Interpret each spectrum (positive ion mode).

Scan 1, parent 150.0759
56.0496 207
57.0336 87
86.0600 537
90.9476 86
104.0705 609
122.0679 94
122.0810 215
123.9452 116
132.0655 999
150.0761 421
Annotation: Likely formula C5H11NO4 ([M+H]+, ion C5H12NO4+). (p = 0.98). RT = 123 s.
Chance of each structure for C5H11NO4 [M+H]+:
- N-[1,3-dihydroxy-2-(hydroxymethyl)propan-2-yl]formamide, O=CNC(CO)(CO)CO, p=0.24
- N-(2,3,4-trihydroxybutyl)formamide, O=CNCC(O)C(O)CO, p=0.06
- other, p=0.70
Assigned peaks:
- 56.0496 C3H6N+ (C2H6O4 lost)
- 57.0336 C3H5O+ (C2H7NO3 lost)
- 86.0600 C4H8NO+ (CH2O2 + H2O lost)
- 104.0705 C4H10NO2+ (CH2O2 lost)
- 122.0810 C4H12NO3+ (CO lost)
- 132.0655 C5H10NO3+ (H2O lost)
- 150.0761 C5H12NO4+ (precursor)

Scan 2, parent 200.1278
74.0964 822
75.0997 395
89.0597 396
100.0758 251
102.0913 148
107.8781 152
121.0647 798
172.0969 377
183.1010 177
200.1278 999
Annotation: Ion formula probably C10H18NO3+. (p = 0.89). RT = 124 s.
Assigned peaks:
- 74.0964 C4H12N+
- 89.0597 C4H9O2+
- 100.0758 C5H10NO+
- 102.0913 C5H12NO+ (C5H6O2 lost)
- 121.0647 C8H9O+ (C2H9NO2 lost)
- 172.0969 C8H14NO3+ (C2H4 lost)
- 183.1010 C10H15O3+ (NH3 lost)
- 200.1278 C10H18NO3+ (precursor)

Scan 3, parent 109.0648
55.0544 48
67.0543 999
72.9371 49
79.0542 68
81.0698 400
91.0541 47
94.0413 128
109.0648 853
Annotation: Likely formula C7H8O ([M+H]+, ion C7H9O+). (p = 0.99). RT = 121 s.
Assigned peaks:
- 55.0544 C4H7+ (C3H2O lost)
- 67.0543 C5H7+ (C2H2O lost)
- 79.0542 C6H7+ (CH2O lost)
- 81.0698 C6H9+ (CO lost)
- 91.0541 C7H7+ (H2O lost)
- 94.0413 C6H6O+•
- 109.0648 C7H9O+ (precursor)

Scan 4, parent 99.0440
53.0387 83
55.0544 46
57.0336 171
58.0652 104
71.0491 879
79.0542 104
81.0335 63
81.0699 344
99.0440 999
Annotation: Composition C5H7O2+; not identified further. (p = 1.00). RT = 119 s.
Chance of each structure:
- Levulinic acid, CC(=O)CCC(=O)O as [M+H-H2O]+, p=0.30
- 2-methylbut-2-enedial, CC(C=O)=CC=O as [M+H]+, p=0.05
- alpha-Angelica lactone, CC1=CCC(=O)O1 as [M+H]+, p=0.03
- other, p=0.62
Assigned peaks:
- 53.0387 C4H5+ (CH2O2 lost)
- 55.0544 C4H7+ (CO2 lost)
- 57.0336 C3H5O+ (C2H2O lost)
- 71.0491 C4H7O+ (CO lost)
- 81.0335 C5H5O+ (H2O lost)
- 99.0440 C5H7O2+ (precursor)

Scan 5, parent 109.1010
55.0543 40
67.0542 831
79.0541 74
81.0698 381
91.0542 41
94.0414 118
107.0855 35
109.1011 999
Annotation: Composition C8H13+; not identified further. (p = 1.00). RT = 126 s.
Assigned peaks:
- 55.0543 C4H7+ (C4H6 lost)
- 67.0542 C5H7+ (C3H6 lost)
- 79.0541 C6H7+ (C2H6 lost)
- 81.0698 C6H9+ (C2H4 lost)
- 109.1011 C8H13+ (precursor)

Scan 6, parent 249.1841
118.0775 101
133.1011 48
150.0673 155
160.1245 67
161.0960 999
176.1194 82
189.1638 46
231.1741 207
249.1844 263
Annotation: Ion formula probably C16H25O2+. (p = 0.86). RT = 119 s.
Assigned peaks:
- 118.0775 C9H10+•
- 133.1011 C10H13+
- 150.0673 C9H10O2+•
- 161.0960 C11H13O+ (C5H12O lost)
- 189.1638 C14H21+ (C2H4O2 lost)
- 231.1741 C16H23O+ (H2O lost)
- 249.1844 C16H25O2+ (precursor)

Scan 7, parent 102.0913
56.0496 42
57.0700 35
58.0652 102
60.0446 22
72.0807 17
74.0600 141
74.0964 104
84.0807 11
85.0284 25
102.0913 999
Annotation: Composition C5H12NO+; not identified further. (p = 1.00). RT = 116 s.
Assigned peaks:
- 56.0496 C3H6N+ (C2H6O lost)
- 57.0700 C4H9+ (CH3NO lost)
- 58.0652 C3H8N+ (C2H4O lost)
- 60.0446 C2H6NO+ (C3H6 lost)
- 72.0807 C4H10N+ (CH2O lost)
- 74.0600 C3H8NO+ (C2H4 lost)
- 74.0964 C4H12N+ (CO lost)
- 84.0807 C5H10N+ (H2O lost)
- 102.0913 C5H12NO+ (precursor)

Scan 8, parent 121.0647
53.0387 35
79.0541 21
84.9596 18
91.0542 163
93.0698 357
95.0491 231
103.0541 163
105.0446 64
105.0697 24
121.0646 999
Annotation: Composition C8H9O+; not identified further. (p = 1.00). RT = 128 s.
Assigned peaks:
- 53.0387 C4H5+ (C4H4O lost)
- 79.0541 C6H7+ (C2H2O lost)
- 91.0542 C7H7+ (CH2O lost)
- 93.0698 C7H9+ (CO lost)
- 95.0491 C6H7O+ (C2H2 lost)
- 103.0541 C8H7+ (H2O lost)
- 121.0646 C8H9O+ (precursor)

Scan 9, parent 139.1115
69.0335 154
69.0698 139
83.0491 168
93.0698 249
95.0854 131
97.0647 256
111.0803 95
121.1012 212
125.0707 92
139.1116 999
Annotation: Composition C9H15O+; not identified further. (p = 0.99). RT = 125 s.
Assigned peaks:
- 69.0335 C4H5O+ (C5H10 lost)
- 69.0698 C5H9+ (C4H6O lost)
- 83.0491 C5H7O+ (C4H8 lost)
- 93.0698 C7H9+ (C2H6O lost)
- 95.0854 C7H11+ (C2H4O lost)
- 97.0647 C6H9O+ (C3H6 lost)
- 111.0803 C7H11O+ (C2H4 lost)
- 121.1012 C9H13+ (H2O lost)
- 139.1116 C9H15O+ (precursor)

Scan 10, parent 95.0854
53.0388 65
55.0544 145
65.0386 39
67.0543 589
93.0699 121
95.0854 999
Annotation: Composition C7H11+; not identified further. (p = 1.00). RT = 117 s.
Chance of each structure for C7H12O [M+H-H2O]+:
- 2E,4Z-Heptadien-1-ol, CCC=CC=CCO, p=0.11
- other, p=0.89
Assigned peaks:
- 53.0388 C4H5+ (C3H6 lost)
- 55.0544 C4H7+ (C3H4 lost)
- 65.0386 C5H5+ (C2H6 lost)
- 67.0543 C5H7+ (C2H4 lost)
- 95.0854 C7H11+ (precursor)

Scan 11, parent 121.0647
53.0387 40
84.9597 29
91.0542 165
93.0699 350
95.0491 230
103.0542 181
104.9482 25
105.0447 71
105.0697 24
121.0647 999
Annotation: Composition C8H9O+; not identified further. (p = 1.00). RT = 117 s.
Assigned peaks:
- 53.0387 C4H5+ (C4H4O lost)
- 91.0542 C7H7+ (CH2O lost)
- 93.0699 C7H9+ (CO lost)
- 95.0491 C6H7O+ (C2H2 lost)
- 103.0542 C8H7+ (H2O lost)
- 121.0647 C8H9O+ (precursor)

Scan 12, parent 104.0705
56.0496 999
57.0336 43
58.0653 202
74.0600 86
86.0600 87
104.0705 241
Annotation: Composition C4H10NO2+; not identified further. (p = 1.00). RT = 118 s.
Assigned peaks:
- 56.0496 C3H6N+ (CH4O2 lost)
- 57.0336 C3H5O+ (CH5NO lost)
- 58.0653 C3H8N+ (CH2O2 lost)
- 74.0600 C3H8NO+ (CH2O lost)
- 86.0600 C4H8NO+ (H2O lost)
- 104.0705 C4H10NO2+ (precursor)

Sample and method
Instrument: Q Exactive HF
Sample metadata: material: river surface water; setting: river, Luxembourg monitoring; method: LC-HRMS Q Exactive HF, positive mode; extract: solid-phase extraction (HLB disk), acetonitrile/water 10:90
Data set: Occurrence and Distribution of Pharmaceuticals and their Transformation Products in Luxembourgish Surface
